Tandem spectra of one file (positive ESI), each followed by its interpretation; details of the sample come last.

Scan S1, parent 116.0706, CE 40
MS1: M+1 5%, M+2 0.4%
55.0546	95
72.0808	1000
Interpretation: The ion is C5H10NO2+. tR 13.0 min.
Peaks:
  m/z 55.0546 C4H7+ loss of CH3NO2
  m/z 72.0808 C4H10N+ loss of CO2

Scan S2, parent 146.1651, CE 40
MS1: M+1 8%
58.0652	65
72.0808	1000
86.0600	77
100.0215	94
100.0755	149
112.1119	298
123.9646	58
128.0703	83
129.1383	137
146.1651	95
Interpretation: C7H19N3, seen as [M+H]+. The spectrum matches spermidine, C(CN)CNCCCCN (MSI level 2). A positional isomer or stereoisomer could give the same spectrum. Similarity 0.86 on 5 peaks. tR 13.0 min.
Peaks:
  m/z 58.0652 C3H8N+ loss of C4H12N2
  m/z 72.0808 C4H10N+ (piece *CCCCN)
  m/z 129.1383 C7H17N2+ loss of NH3
  m/z 146.1651 precursor

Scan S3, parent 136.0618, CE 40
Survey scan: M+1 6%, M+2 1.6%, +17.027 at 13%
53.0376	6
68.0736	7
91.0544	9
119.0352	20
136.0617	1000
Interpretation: The ion is C5H6N5+. tR 13.0 min.
Peaks:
  m/z 119.0352 C5H3N4+ loss of NH3
  m/z 136.0617 precursor

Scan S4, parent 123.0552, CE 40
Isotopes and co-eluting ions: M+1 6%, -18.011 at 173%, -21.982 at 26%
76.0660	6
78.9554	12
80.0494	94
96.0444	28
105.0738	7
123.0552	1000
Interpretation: C6H7N2O+; most likely C6H6N2O as [M+H]+. No structure assigned. tR 13.0 min.
Peaks:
  m/z 80.0494 C5H6N+ loss of HNCO
  m/z 96.0444 C5H6NO+ loss of HCN
  m/z 123.0552 precursor
Chance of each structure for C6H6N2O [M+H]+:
  0.48 Nicotinamide, NC(=O)c1cccnc1
  0.35 Isonicotinamide, NC(=O)c1ccncc1
  0.17 not listed

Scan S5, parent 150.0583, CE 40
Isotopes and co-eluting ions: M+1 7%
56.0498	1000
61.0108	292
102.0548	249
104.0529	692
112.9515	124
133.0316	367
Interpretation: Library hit: Methionine; C5H11NO2S; [M+H]+; CSCCC(N)C(=O)O. A positional isomer or stereoisomer could give the same spectrum. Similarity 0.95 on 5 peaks. tR 13.0 min.
Peaks:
  m/z 56.0498 C3H6N+ loss of C2H6O2S
  m/z 61.0108 C2H5S+ loss of C3H7NO2
  m/z 102.0548 C4H8NO2+ loss of CH4S
  m/z 104.0529 C4H10NS+ loss of CH2O2
  m/z 133.0316 C5H9O2S+ loss of NH3

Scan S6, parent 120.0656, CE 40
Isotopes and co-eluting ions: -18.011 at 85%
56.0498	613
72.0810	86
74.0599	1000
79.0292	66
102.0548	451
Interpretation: C4H10NO3+; most likely C4H9NO3 as [M+H]+. No structure assigned. Likely class: Carboxylic acids and derivatives. tR 13.1 min.
Peaks:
  m/z 56.0498 C3H6N+ loss of CH2O2 + H2O
  m/z 74.0599 C3H8NO+ loss of CH2O2
  m/z 102.0548 C4H8NO2+ loss of H2O
Chance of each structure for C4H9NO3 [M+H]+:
  0.16 threonine, CC(O)C(N)C(=O)O
  0.84 not listed

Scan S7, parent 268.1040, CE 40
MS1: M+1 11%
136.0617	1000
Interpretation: The ion is C10H14N5O4+. tR 13.1 min.
Peaks:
  m/z 136.0617 C5H6N5+ loss of C5H8O4
Chance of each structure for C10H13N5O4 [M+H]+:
  0.14 2-(hydroxymethyl)-5-(2-imino-1H-purin-9-yl)oxolane-3,4-diol, N=c1nc2c(c[nH]1)ncn2C1OC(CO)C(O)C1O
  0.08 Adenosine, Nc1ncnc2c1ncn2C1OC(CO)C(O)C1O
  0.05 2-(6-aminopurin-9-yl)oxane-3,4,5-triol, Nc1ncnc2c1ncn2C1OCC(O)C(O)C1O
  0.73 not listed

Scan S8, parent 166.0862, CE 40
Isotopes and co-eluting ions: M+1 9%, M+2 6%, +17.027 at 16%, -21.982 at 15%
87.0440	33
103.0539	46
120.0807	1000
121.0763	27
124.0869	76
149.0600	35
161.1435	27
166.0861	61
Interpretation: Phenylalanine, NC(Cc1ccccc1)C(=O)O; C9H11NO2, [M+H]+. No standard was run. tR 13.1 min.
Peaks:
  m/z 103.0539 C8H7+ loss of CH5NO2
  m/z 120.0807 C8H10N+ phenylalanine immonium
  m/z 166.0861 precursor
Chance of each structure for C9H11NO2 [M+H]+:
  0.93 Phenylalanine, NC(Cc1ccccc1)C(=O)O
  0.07 not listed

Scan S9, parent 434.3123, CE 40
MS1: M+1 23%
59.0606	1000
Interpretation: The ion is C23H40N5O3+. Another ion of the same compound would help confirm this. tR 13.1 min.
Peaks:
  m/z 59.0606 C2H7N2+

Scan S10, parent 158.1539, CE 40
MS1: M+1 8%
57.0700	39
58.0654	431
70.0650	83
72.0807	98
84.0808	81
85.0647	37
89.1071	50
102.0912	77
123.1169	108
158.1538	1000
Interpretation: C9H20NO+; most likely C9H19NO as [M+H]+. No structure assigned. tR 13.1 min.
Peaks:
  m/z 57.0700 C4H9+ loss of C5H11NO
  m/z 58.0654 C3H8N+ loss of C6H12O
  m/z 70.0650 C4H8N+ loss of C5H12O
  m/z 72.0807 C4H10N+ loss of C5H10O
  m/z 84.0808 C5H10N+ loss of C4H10O
  m/z 85.0647 C5H9O+ loss of C4H11N
  m/z 102.0912 C5H12NO+ loss of C4H8
  m/z 123.1169 C9H15+ loss of H2O + NH3
  m/z 158.1538 precursor
Chance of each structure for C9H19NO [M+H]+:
  0.44 2,2,6,6-Tetramethyl-4-piperidinol, CC1(C)CC(O)CC(C)(C)N1
  0.56 not listed

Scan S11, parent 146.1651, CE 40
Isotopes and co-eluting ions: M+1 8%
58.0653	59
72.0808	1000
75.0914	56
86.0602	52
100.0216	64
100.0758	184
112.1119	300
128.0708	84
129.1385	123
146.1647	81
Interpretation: [M+H]+ of spermidine (C7H19N3); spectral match. C(CCN)CNCCCN. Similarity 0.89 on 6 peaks. tR 13.2 min.
Peaks:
  m/z 58.0653 C3H8N+ loss of C4H12N2
  m/z 72.0808 C4H10N+ (piece *CCCCN)
  m/z 75.0914 C3H11N2+ loss of C4H9N
  m/z 129.1385 C7H17N2+ loss of NH3
  m/z 146.1647 precursor

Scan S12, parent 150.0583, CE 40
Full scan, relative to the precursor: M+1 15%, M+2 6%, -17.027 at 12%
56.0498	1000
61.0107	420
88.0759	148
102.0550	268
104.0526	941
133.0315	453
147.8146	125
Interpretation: [M+H]+ of Methionine (C5H11NO2S); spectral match. CSCCC(N)C(=O)O. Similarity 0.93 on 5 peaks. tR 13.2 min.
Peaks:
  m/z 56.0498 C3H6N+ loss of C2H6O2S
  m/z 61.0107 C2H5S+ loss of C3H7NO2
  m/z 102.0550 C4H8NO2+ loss of CH4S
  m/z 104.0526 C4H10NS+ loss of CH2O2
  m/z 133.0315 C5H9O2S+ loss of NH3

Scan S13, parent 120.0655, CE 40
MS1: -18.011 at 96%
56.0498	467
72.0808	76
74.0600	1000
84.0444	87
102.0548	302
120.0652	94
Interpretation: C4H10NO3+; most likely C4H9NO3 as [M+H]+. No structure assigned. Likely class: Carboxylic acids and derivatives. tR 13.3 min.
Peaks:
  m/z 56.0498 C3H6N+ loss of CH2O2 + H2O
  m/z 74.0600 C3H8NO+ loss of CH2O2
  m/z 84.0444 C4H6NO+ loss of 2 H2O
  m/z 102.0548 C4H8NO2+ loss of H2O
  m/z 120.0652 precursor
Chance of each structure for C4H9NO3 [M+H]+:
  0.16 threonine, CC(O)C(N)C(=O)O
  0.84 not listed

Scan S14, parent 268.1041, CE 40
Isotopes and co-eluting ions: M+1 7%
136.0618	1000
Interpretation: Ion formula probably C10H14N5O4+. tR 13.3 min.
Peaks:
  m/z 136.0618 C5H6N5+ loss of C5H8O4
Chance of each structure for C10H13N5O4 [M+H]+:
  0.25 2-(hydroxymethyl)-5-(2-imino-1H-purin-9-yl)oxolane-3,4-diol, N=c1nc2c(c[nH]1)ncn2C1OC(CO)C(O)C1O
  0.07 Adenosine, Nc1ncnc2c1ncn2C1OC(CO)C(O)C1O
  0.04 Nc1nncc2c1ncn2C1OC(CO)C(O)C1O
  0.04 2-(6-aminopurin-9-yl)oxane-3,4,5-triol, Nc1ncnc2c1ncn2C1OCC(O)C(O)C1O
  0.60 not listed

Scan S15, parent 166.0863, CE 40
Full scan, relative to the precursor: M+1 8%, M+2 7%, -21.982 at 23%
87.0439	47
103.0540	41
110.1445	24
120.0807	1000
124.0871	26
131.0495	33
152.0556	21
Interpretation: Phenylalanine, NC(Cc1ccccc1)C(=O)O; C9H11NO2, [M+H]+. No standard was run. tR 13.3 min.
Peaks:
  m/z 87.0439 C4H7O2+ loss of C5H5N
  m/z 103.0540 C8H7+ loss of CH5NO2
  m/z 120.0807 C8H10N+ phenylalanine immonium
Chance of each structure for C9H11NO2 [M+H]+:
  0.93 Phenylalanine, NC(Cc1ccccc1)C(=O)O
  0.07 not listed

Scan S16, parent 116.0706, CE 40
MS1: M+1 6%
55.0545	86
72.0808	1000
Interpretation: The ion is C5H10NO2+. tR 13.4 min.
Peaks:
  m/z 55.0545 C4H7+ loss of CH3NO2
  m/z 72.0808 C4H10N+ loss of CO2

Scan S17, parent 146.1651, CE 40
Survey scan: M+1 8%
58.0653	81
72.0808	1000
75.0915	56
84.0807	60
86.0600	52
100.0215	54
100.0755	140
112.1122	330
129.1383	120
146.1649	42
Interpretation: Neutral formula C7H19N3 ([M+H]+); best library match spermidine, SMILES NCCCCNCCCN. No standard was run, so an isomer is possible. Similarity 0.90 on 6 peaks. tR 13.4 min.
Peaks:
  m/z 58.0653 C3H8N+ loss of C4H12N2
  m/z 72.0808 C4H10N+ (piece *CCCCN)
  m/z 75.0915 C3H11N2+ loss of C4H9N
  m/z 129.1383 C7H17N2+ loss of NH3
  m/z 146.1649 precursor

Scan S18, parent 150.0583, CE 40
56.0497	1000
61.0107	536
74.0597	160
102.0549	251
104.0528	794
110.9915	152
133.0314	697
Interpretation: Putatively Methionine (C5H11NO2S, [M+H]+): CSCCC(N)C(=O)O Isomers are not excluded. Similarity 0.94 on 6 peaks. tR 13.4 min.
Peaks:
  m/z 56.0497 C3H6N+ loss of C2H6O2S
  m/z 61.0107 C2H5S+ loss of C3H7NO2
  m/z 74.0597 C3H8NO+ loss of C2H4OS
  m/z 102.0549 C4H8NO2+ loss of CH4S
  m/z 104.0528 C4H10NS+ loss of CH2O2
  m/z 133.0314 C5H9O2S+ loss of NH3

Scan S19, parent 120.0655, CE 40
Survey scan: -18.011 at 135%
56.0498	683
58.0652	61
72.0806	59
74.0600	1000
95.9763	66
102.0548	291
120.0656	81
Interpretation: C4H10NO3+; most likely C4H9NO3 as [M+H]+. No structure assigned. tR 13.5 min.
Peaks:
  m/z 56.0498 C3H6N+ loss of CH2O2 + H2O
  m/z 58.0652 C3H8N+ loss of CH2O3
  m/z 74.0600 C3H8NO+ loss of CH2O2
  m/z 102.0548 C4H8NO2+ loss of H2O
  m/z 120.0656 precursor
Chance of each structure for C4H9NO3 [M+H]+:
  0.16 threonine, CC(O)C(N)C(=O)O
  0.84 not listed

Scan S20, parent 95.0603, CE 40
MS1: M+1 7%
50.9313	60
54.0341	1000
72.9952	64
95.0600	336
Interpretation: The ion is C5H7N2+. tR 13.5 min.
Peaks:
  m/z 54.0341 C3H4N+ loss of C2H3N
  m/z 95.0600 precursor

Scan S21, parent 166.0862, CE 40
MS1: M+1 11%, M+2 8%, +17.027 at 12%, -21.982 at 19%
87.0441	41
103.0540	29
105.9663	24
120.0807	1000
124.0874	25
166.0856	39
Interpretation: Phenylalanine, NC(Cc1ccccc1)C(=O)O; C9H11NO2, [M+H]+. No standard was run. tR 13.5 min.
Peaks:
  m/z 87.0441 C4H7O2+ loss of C5H5N
  m/z 120.0807 C8H10N+ phenylalanine immonium
  m/z 166.0856 precursor
Chance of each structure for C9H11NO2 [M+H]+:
  0.93 Phenylalanine, NC(Cc1ccccc1)C(=O)O
  0.07 not listed

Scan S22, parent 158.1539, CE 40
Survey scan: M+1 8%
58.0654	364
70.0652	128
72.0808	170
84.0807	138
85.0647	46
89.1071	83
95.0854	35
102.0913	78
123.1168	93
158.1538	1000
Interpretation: C9H20NO+; most likely C9H19NO as [M+H]+. No structure assigned. tR 13.5 min.
Peaks:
  m/z 58.0654 C3H8N+ loss of C6H12O
  m/z 70.0652 C4H8N+ loss of C5H12O
  m/z 72.0808 C4H10N+ loss of C5H10O
  m/z 84.0807 C5H10N+ loss of C4H10O
  m/z 85.0647 C5H9O+ loss of C4H11N
  m/z 95.0854 C7H11+ loss of C2H9NO
  m/z 102.0913 C5H12NO+ loss of C4H8
  m/z 123.1168 C9H15+ loss of H2O + NH3
  m/z 158.1538 precursor
Chance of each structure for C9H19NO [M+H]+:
  0.44 2,2,6,6-Tetramethyl-4-piperidinol, CC1(C)CC(O)CC(C)(C)N1
  0.56 not listed

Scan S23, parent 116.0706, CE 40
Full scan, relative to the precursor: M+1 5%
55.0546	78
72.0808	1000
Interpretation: The ion is C5H10NO2+. tR 13.6 min.
Peaks:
  m/z 55.0546 C4H7+ loss of CH3NO2
  m/z 72.0808 C4H10N+ loss of CO2

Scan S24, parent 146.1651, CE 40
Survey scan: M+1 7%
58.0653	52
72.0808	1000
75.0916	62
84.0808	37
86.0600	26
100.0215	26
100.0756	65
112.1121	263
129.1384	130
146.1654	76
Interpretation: spermidine, C7H19N3, [M+H]+, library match (level 2). SMILES NCCCCNCCCN. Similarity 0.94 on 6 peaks. tR 13.6 min.
Peaks:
  m/z 58.0653 C3H8N+ loss of C4H12N2
  m/z 72.0808 C4H10N+ (piece *CCCCN)
  m/z 75.0916 C3H11N2+ loss of C4H9N
  m/z 129.1384 C7H17N2+ loss of NH3
  m/z 146.1654 precursor

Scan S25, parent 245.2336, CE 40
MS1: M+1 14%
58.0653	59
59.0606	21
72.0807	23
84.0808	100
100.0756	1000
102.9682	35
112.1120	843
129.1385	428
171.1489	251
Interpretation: Level 2: N1-acetylspermine | C12H28N4O | [M+H]+ | C(CCNCCCNC(C)=O)CNCCCN. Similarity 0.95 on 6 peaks. tR 13.6 min.
Peaks:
  m/z 58.0653 C3H8N+ loss of C9H21N3O
  m/z 84.0808 C5H10N+ loss of C7H19N3O
  m/z 100.0756 C5H10NO+ (piece *CCCNC(C)=O)
  m/z 112.1120 C7H14N+ loss of C5H15N3O
  m/z 129.1385 C7H17N2+ (piece *CCCCNCCCN)
  m/z 171.1489 C9H19N2O+ (piece *CCCCNCCCNC(C)=O)

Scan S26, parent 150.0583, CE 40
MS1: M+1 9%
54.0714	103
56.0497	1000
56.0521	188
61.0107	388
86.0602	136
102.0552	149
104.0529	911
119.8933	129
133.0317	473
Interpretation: C5H11NO2S, seen as [M+H]+. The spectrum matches Methionine, CSCCC(N)C(=O)O (MSI level 2). Isomers are not excluded. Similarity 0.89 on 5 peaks. tR 13.6 min.
Peaks:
  m/z 56.0497 C3H6N+ loss of C2H6O2S
  m/z 61.0107 C2H5S+ loss of C3H7NO2
  m/z 102.0552 C4H8NO2+ loss of CH4S
  m/z 104.0529 C4H10NS+ loss of CH2O2
  m/z 133.0317 C5H9O2S+ loss of NH3

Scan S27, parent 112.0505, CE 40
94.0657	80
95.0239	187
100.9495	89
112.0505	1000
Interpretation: C4H6N3O+; most likely C4H5N3O as [M+H]+. No structure assigned. tR 13.6 min.
Peaks:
  m/z 95.0239 C4H3N2O+ loss of NH3
  m/z 112.0505 precursor
Chance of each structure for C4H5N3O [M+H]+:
  0.30 Cytosine, N=c1ccnc(O)[nH]1
  0.70 not listed

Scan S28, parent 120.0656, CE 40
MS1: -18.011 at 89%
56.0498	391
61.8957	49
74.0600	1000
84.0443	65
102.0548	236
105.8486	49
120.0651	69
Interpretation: C4H10NO3+; most likely C4H9NO3 as [M+H]+. No structure assigned. tR 13.7 min.
Peaks:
  m/z 56.0498 C3H6N+ loss of CH2O2 + H2O
  m/z 74.0600 C3H8NO+ loss of CH2O2
  m/z 84.0443 C4H6NO+ loss of 2 H2O
  m/z 102.0548 C4H8NO2+ loss of H2O
  m/z 120.0651 precursor
Chance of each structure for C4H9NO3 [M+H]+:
  0.16 threonine, CC(O)C(N)C(=O)O
  0.84 not listed

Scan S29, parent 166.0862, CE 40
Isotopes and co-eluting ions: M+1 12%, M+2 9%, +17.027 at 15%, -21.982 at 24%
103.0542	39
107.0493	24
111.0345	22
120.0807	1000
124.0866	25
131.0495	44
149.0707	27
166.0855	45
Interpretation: Phenylalanine, NC(Cc1ccccc1)C(=O)O; C9H11NO2, [M+H]+. No standard was run. tR 13.7 min.
Peaks:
  m/z 120.0807 C8H10N+ phenylalanine immonium
  m/z 131.0495 C9H7O+ loss of H2O + NH3
  m/z 166.0855 precursor
Chance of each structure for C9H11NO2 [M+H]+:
  0.94 Phenylalanine, NC(Cc1ccccc1)C(=O)O
  0.06 not listed

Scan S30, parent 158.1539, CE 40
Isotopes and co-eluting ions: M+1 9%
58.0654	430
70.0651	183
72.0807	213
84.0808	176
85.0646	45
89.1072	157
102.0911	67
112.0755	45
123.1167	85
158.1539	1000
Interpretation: C9H20NO+; most likely C9H19NO as [M+H]+. No structure assigned. tR 13.7 min.
Peaks:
  m/z 58.0654 C3H8N+ loss of C6H12O
  m/z 70.0651 C4H8N+ loss of C5H12O
  m/z 72.0807 C4H10N+ loss of C5H10O
  m/z 84.0808 C5H10N+ loss of C4H10O
  m/z 85.0646 C5H9O+ loss of C4H11N
  m/z 102.0911 C5H12NO+ loss of C4H8
  m/z 123.1167 C9H15+ loss of H2O + NH3
  m/z 158.1539 precursor
Chance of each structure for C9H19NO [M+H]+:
  0.44 2,2,6,6-Tetramethyl-4-piperidinol, CC1(C)CC(O)CC(C)(C)N1
  0.56 not listed

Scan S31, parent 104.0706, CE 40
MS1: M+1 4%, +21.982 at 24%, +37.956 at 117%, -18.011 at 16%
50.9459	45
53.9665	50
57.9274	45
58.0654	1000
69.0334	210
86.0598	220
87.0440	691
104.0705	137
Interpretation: The ion is C4H10NO2+. tR 13.7 min.
Peaks:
  m/z 58.0654 C3H8N+ loss of CH2O2
  m/z 69.0334 C4H5O+ loss of H2O + NH3
  m/z 86.0598 C4H8NO+ loss of H2O
  m/z 87.0440 C4H7O2+ loss of NH3
  m/z 104.0705 precursor

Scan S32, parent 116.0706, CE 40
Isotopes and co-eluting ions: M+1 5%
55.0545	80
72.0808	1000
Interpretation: The ion is C5H10NO2+. tR 13.8 min.
Peaks:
  m/z 55.0545 C4H7+ loss of CH3NO2
  m/z 72.0808 C4H10N+ loss of CO2

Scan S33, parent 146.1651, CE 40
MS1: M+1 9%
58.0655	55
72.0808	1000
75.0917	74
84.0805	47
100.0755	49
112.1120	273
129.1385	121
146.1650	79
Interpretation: Neutral formula C7H19N3 ([M+H]+); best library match spermidine, SMILES C(CN)CCNCCCN. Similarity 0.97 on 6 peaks. tR 13.8 min.
Peaks:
  m/z 58.0655 C3H8N+ loss of C4H12N2
  m/z 72.0808 C4H10N+ (piece *CCCCN)
  m/z 75.0917 C3H11N2+ loss of C4H9N
  m/z 129.1385 C7H17N2+ loss of NH3
  m/z 146.1650 precursor

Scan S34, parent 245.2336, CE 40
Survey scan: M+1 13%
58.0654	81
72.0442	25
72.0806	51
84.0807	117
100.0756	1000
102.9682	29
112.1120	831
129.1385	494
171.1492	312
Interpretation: Neutral formula C12H28N4O ([M+H]+); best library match N1-acetylspermine, SMILES CC(=O)NCCCNCCCCNCCCN. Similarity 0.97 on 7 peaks. tR 13.8 min.
Peaks:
  m/z 58.0654 C3H8N+ loss of C9H21N3O
  m/z 72.0442 C3H6NO+ loss of C9H23N3
  m/z 84.0807 C5H10N+ loss of C7H19N3O
  m/z 100.0756 C5H10NO+ (piece *CCCNC(C)=O)
  m/z 112.1120 C7H14N+ loss of C5H15N3O
  m/z 129.1385 C7H17N2+ (piece *CCCCNCCCN)
  m/z 171.1492 C9H19N2O+ (piece *CCCCNCCCNC(C)=O)

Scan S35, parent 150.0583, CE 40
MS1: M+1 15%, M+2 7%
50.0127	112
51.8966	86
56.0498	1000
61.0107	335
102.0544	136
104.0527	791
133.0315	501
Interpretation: Level 2: Methionine | C5H11NO2S | [M+H]+ | CSCCC(N)C(=O)O. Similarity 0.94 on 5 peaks. tR 13.8 min.
Peaks:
  m/z 56.0498 C3H6N+ loss of C2H6O2S
  m/z 61.0107 C2H5S+ loss of C3H7NO2
  m/z 102.0544 C4H8NO2+ loss of CH4S
  m/z 104.0527 C4H10NS+ loss of CH2O2
  m/z 133.0315 C5H9O2S+ loss of NH3

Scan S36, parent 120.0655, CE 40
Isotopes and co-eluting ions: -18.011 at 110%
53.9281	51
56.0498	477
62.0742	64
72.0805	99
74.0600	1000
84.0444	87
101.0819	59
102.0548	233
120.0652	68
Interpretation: C4H10NO3+; most likely C4H9NO3 as [M+H]+. No structure assigned. tR 13.9 min.
Peaks:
  m/z 56.0498 C3H6N+ loss of CH2O2 + H2O
  m/z 74.0600 C3H8NO+ loss of CH2O2
  m/z 84.0444 C4H6NO+ loss of 2 H2O
  m/z 102.0548 C4H8NO2+ loss of H2O
  m/z 120.0652 precursor
Chance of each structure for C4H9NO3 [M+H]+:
  0.16 threonine, CC(O)C(N)C(=O)O
  0.84 not listed

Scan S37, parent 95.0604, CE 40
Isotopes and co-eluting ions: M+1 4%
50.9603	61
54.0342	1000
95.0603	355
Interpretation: The ion is C5H7N2+. tR 13.9 min.
Peaks:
  m/z 54.0342 C3H4N+ loss of C2H3N
  m/z 95.0603 precursor

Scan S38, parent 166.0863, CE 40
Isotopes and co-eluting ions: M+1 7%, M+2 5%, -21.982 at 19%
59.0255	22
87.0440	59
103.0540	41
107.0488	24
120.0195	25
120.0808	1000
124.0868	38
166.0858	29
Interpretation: Phenylalanine, NC(Cc1ccccc1)C(=O)O; C9H11NO2, [M+H]+. No standard was run. tR 13.9 min.
Peaks:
  m/z 87.0440 C4H7O2+ loss of C5H5N
  m/z 103.0540 C8H7+ loss of CH5NO2
  m/z 120.0808 C8H10N+ phenylalanine immonium
  m/z 166.0858 precursor
Chance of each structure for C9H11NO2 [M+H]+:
  0.93 Phenylalanine, NC(Cc1ccccc1)C(=O)O
  0.07 not listed

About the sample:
Source: Homo sapiens
Mass spectrometer: Thermo Q Exactive Plus Orbitrap
Run details: clinical group: glioblastoma; material: tumor-infiltrating myeloid cells; chromatography: HILIC; Water''s Xbridge amide (100 x 3mm, 3.5 um); treatment: Tumor
Dataset: Title: Myeloid cell-derived creatine in the hypoxic niche promotes glioblastoma growth
